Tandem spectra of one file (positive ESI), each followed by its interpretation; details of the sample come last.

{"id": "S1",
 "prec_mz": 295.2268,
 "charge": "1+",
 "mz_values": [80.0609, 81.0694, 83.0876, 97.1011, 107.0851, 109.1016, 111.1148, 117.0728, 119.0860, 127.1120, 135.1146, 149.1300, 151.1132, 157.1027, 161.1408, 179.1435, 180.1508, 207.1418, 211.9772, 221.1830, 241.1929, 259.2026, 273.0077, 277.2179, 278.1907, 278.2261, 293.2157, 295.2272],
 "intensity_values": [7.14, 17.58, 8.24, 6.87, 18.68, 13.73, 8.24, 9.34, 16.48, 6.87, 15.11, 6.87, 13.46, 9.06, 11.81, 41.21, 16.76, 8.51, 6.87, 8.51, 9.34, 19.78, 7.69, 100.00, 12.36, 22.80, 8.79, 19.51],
 "annotation": ["", "C6H9+", "", "C7H13+", "C8H11+", "C8H13+", "", "", "C9H11+", "C8H15O+", "", "", "C10H15O+", "C12H13+", "", "C12H19O+", "", "", "", "", "C18H25+", "C18H27O+", "", "C18H29O2+", "", "", "", "C18H31O3+ precursor"]}
Result: The ion is C18H31O3+. (p = 1.00). It comes off at 466 s.

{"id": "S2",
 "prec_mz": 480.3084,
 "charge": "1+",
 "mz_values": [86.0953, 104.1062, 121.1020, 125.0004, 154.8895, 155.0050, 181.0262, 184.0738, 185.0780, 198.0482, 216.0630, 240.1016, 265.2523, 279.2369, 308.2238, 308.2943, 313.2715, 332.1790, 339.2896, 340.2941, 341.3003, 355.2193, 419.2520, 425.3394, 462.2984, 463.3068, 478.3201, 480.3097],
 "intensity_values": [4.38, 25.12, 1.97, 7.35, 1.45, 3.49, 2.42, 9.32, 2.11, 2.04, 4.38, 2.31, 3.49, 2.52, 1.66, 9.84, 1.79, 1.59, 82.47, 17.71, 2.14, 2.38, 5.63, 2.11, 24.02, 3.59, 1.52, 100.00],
 "annotation": ["C5H12N+", "C5H14NO+", "", "C2H6O4P+", "", "", "", "", "", "", "", "", "C18H33O+", "", "", "C20H38NO+", "", "", "C21H39O3+", "", "", "", "C21H40O6P+", "", "C23H45NO6P+", "", "", "C23H47NO7P+ precursor"]}
Result: The ion is C23H47NO7P+. Likely class: Glycerophospholipids. (p = 1.00). It comes off at 467 s.

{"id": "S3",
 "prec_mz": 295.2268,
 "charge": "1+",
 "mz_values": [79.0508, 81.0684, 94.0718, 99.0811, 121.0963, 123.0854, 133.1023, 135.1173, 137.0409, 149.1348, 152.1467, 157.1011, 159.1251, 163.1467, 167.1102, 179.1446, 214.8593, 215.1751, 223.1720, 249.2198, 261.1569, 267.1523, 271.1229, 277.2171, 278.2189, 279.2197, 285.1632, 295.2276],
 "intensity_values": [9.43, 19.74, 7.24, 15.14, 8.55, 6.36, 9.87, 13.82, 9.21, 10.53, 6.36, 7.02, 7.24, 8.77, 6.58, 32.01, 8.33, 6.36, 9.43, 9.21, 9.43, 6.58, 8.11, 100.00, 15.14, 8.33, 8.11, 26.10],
 "annotation": ["", "C6H9+", "", "C6H11O+", "", "", "C10H13+", "C10H15+", "", "", "", "C12H13+", "", "C12H19+", "", "C12H19O+", "", "", "", "C17H29O+", "", "", "", "C18H29O2+", "", "", "", "C18H31O3+ precursor"]}
Result: The ion is C18H31O3+. (p = 1.00). It comes off at 467 s.

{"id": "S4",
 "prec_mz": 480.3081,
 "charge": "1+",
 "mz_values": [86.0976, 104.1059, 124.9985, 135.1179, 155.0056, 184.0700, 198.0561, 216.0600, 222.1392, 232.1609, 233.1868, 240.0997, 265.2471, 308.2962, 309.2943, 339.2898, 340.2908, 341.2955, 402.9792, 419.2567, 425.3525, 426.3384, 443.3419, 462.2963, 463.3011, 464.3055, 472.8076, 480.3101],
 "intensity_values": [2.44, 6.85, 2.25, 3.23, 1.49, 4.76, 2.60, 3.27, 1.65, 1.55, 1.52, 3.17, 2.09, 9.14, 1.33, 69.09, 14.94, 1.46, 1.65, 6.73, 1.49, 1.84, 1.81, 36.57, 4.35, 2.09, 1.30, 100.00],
 "annotation": ["", "C5H14NO+", "", "C10H15+", "", "", "", "", "", "", "", "", "", "C20H38NO+", "", "C21H39O3+", "", "", "", "C21H40O6P+", "", "", "", "C23H45NO6P+", "", "", "", "C23H47NO7P+ precursor"]}
Result: The ion is C23H47NO7P+. Likely class: Glycerophospholipids. (p = 1.00). It comes off at 468 s.

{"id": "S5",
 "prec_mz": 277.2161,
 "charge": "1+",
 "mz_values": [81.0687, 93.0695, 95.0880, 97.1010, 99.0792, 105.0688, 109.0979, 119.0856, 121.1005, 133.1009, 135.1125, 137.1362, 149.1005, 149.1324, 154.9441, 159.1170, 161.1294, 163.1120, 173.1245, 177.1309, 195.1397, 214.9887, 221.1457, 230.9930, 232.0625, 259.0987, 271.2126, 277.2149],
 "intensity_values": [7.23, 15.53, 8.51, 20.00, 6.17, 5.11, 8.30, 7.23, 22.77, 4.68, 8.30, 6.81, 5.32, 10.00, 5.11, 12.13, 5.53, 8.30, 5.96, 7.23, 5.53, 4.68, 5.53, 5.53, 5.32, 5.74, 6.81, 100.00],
 "annotation": ["C6H9+", "C7H9+", "", "C7H13+", "C6H11O+", "C8H9+", "", "C9H11+", "C9H13+", "C10H13+", "", "", "", "C11H17+", "", "C12H15+", "", "C11H15O+", "", "", "C12H19O2+", "", "", "", "", "", "", "C18H29O2+ precursor"]}
Result: The ion is C18H29O2+. (p = 0.99). It comes off at 469 s.

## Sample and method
Source: Mus musculus
Mass spectrometer: maXis
Preparation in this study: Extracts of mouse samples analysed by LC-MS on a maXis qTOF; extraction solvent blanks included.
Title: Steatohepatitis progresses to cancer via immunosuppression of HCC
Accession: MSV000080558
